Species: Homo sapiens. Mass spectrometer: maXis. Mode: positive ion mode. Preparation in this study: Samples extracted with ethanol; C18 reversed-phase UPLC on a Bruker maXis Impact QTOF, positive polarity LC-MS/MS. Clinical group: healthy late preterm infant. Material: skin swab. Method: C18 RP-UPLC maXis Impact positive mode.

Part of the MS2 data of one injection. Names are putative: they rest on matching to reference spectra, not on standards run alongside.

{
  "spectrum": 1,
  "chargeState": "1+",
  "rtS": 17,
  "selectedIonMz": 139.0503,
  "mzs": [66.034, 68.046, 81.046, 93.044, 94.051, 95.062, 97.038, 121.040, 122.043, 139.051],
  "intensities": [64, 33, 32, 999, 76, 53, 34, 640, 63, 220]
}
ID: C6H6N2O2, seen as [M+H]+. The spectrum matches Urocanic acid, O=C(O)C=Cc1cnc[nH]1 (MSI level 2). A positional isomer or stereoisomer could give the same spectrum.
Peaks:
  139.051 precursor
  121.040 C6H5N2O+ (loss of H2O)
  95.062 C5H7N2+ (loss of CO2)
  93.044 C5H5N2+ (loss of CH2O2)
  66.034 C4H4N+ (loss of C2H3NO2)

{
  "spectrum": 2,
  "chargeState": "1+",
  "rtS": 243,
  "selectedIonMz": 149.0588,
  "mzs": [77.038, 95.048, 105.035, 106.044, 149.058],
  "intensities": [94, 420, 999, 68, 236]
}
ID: The ion is C9H9O2+. (p = 0.99).
Ranked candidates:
  0.24 2-Hydroxyethyl benzoate, O=C(OCCO)c1ccccc1 as [M+H-H2O]+
  0.16 Vinyl benzoate, C=COC(=O)c1ccccc1 as [M+H]+
  0.60 none of these
Peaks:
  105.035 C7H5O+ (loss of C2H4O)
  95.048 C6H7O+ (loss of C3H2O)
  77.038 C6H5+ (loss of C3H4O2)

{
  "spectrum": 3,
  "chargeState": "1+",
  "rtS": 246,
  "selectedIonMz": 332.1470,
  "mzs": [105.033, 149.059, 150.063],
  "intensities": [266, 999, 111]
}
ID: Best structure, with high confidence: Diethylene glycol dibenzoate, O=C(OCCOCCOC(=O)c1ccccc1)c1ccccc1 (C18H18O5, [M+NH4]+). (p = 0.97).
Ranked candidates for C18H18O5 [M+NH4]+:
  0.97 Diethylene glycol dibenzoate, O=C(OCCOCCOC(=O)c1ccccc1)c1ccccc1
  0.03 none of these
Peaks:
  149.059 C9H9O2+ (*CCOC(=O)c1ccccc1)
  105.033 C7H5O+ benzoyl

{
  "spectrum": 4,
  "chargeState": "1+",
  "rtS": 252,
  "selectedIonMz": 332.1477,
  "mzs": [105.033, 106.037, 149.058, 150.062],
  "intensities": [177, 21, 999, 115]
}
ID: Best structure, with high confidence: Diethylene glycol dibenzoate, O=C(OCCOCCOC(=O)c1ccccc1)c1ccccc1 (C18H18O5, [M+NH4]+). (p = 0.97).
Ranked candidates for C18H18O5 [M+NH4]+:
  0.97 Diethylene glycol dibenzoate, O=C(OCCOCCOC(=O)c1ccccc1)c1ccccc1
  0.03 none of these
Peaks:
  149.058 C9H9O2+ (*CCOC(=O)c1ccccc1)
  105.033 C7H5O+ benzoyl

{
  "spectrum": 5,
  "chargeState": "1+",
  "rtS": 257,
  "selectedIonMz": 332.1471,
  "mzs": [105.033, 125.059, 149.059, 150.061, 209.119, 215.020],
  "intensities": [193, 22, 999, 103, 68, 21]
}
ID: Best structure, with high confidence: Diethylene glycol dibenzoate, O=C(OCCOCCOC(=O)c1ccccc1)c1ccccc1 (C18H18O5, [M+NH4]+). (p = 0.97).
Ranked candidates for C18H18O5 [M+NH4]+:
  0.97 Diethylene glycol dibenzoate, O=C(OCCOCCOC(=O)c1ccccc1)c1ccccc1
  0.03 none of these
Peaks:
  209.119 C12H17O3+
  149.059 C9H9O2+ (*CCOC(=O)c1ccccc1)
  105.033 C7H5O+ benzoyl

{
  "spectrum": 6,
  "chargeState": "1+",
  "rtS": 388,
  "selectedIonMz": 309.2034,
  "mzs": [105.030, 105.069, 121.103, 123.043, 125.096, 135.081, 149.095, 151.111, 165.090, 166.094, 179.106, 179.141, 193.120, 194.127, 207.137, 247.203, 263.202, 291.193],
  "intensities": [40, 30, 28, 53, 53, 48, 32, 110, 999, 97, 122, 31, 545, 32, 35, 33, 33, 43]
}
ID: C18H29O4+; most likely C18H28O4 as [M+H]+. No structure assigned. (p = 0.96).
Peaks:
  291.193 C18H27O3+ (loss of H2O)
  179.106 C11H15O2+
  165.090 C10H13O2+
  151.111 C10H15O+
  135.081 C9H11O+
  125.096 C8H13O+
  123.043 C7H7O2+

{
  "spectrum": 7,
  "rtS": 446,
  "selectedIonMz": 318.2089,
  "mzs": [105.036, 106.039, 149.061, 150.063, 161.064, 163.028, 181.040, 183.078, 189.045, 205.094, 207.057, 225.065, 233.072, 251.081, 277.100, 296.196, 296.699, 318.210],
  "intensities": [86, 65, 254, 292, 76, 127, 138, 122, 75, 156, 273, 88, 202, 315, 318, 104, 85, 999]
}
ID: No confident match or formula.

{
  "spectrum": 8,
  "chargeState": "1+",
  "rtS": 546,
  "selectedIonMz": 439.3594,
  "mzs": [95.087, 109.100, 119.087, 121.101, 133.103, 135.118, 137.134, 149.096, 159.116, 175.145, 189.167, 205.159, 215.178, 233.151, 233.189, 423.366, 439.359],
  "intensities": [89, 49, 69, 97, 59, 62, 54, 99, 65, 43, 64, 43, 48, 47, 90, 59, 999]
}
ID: The ion is C30H47O2+. (p = 0.95).
Peaks:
  439.359 precursor
  233.189 C16H25O+
  233.151 C15H21O2+
  215.178 C16H23+
  205.159 C14H21O+
  159.116 C12H15+
  149.096 C10H13O+
  137.134 C10H17+
  135.118 C10H15+
  133.103 C10H13+
  121.101 C9H13+
  119.087 C9H11+
  109.100 C8H13+
  95.087 C7H11+

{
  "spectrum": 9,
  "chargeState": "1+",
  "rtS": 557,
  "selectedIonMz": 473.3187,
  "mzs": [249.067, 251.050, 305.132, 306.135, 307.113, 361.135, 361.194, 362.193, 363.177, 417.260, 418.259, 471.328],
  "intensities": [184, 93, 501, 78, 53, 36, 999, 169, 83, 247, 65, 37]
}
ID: C29H46O3P+; most likely C29H45O3P as [M+H]+. No structure assigned. (p = 0.93).
Ranked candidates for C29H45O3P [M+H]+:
  0.25 CC(C)(C)c1ccc(OP(C)(=O)Oc2ccc(C(C)(C)C)cc2C(C)(C)C)c(C(C)(C)C)c1
  0.14 bis(2,4-ditert-butylphenyl) methyl phosphite, COP(Oc1ccc(C(C)(C)C)cc1C(C)(C)C)Oc1ccc(C(C)(C)C)cc1C(C)(C)C
  0.11 Cc1cc(C(C)(C)C)c(OP(O)Oc2ccc(C(C)(C)C)cc2C(C)(C)C)c(C(C)(C)C)c1
  0.50 none of these
Peaks:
  417.260 C25H38O3P+ (loss of C4H8)
  361.194 C21H30O3P+
  305.132 C17H22O3P+
  249.067 C13H14O3P+

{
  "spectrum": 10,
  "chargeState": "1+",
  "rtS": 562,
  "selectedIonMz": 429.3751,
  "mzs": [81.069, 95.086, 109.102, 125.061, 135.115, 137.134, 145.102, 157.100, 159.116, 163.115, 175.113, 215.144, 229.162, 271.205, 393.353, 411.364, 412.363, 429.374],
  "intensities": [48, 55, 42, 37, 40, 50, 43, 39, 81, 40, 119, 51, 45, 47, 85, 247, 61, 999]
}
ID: C29H49O2+; most likely C29H48O2 as [M+H]+. No structure assigned. (p = 0.77).
Ranked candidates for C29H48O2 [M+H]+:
  0.12 CCC(CCC(C)C1CCC2C3C(=O)C=C4CC(O)CCC4(C)C3CCC12C)C(C)C
  0.08 CCC(CCC(C)C1CCC2C3C(C=O)=C4CC(O)CCC4(C)C3CCC12C)C(C)C
  0.04 Stigmastane-3,6-dione, CCC(CCC(C)C1CCC2C3CC(=O)C4CC(=O)CCC4(C)C3CCC12C)C(C)C
  0.76 none of these
Peaks:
  429.374 precursor
  411.364 C29H47O+ (loss of H2O)
  393.353 C29H45+ (loss of 2 H2O)
  271.205 C19H27O+
  215.144 C15H19O+
  175.113 C12H15O+
  159.116 C12H15+
  157.100 C12H13+
  145.102 C11H13+
  137.134 C10H17+
  135.115 C10H15+
  125.061 C7H9O2+
  109.102 C8H13+
  95.086 C7H11+
  81.069 C6H9+
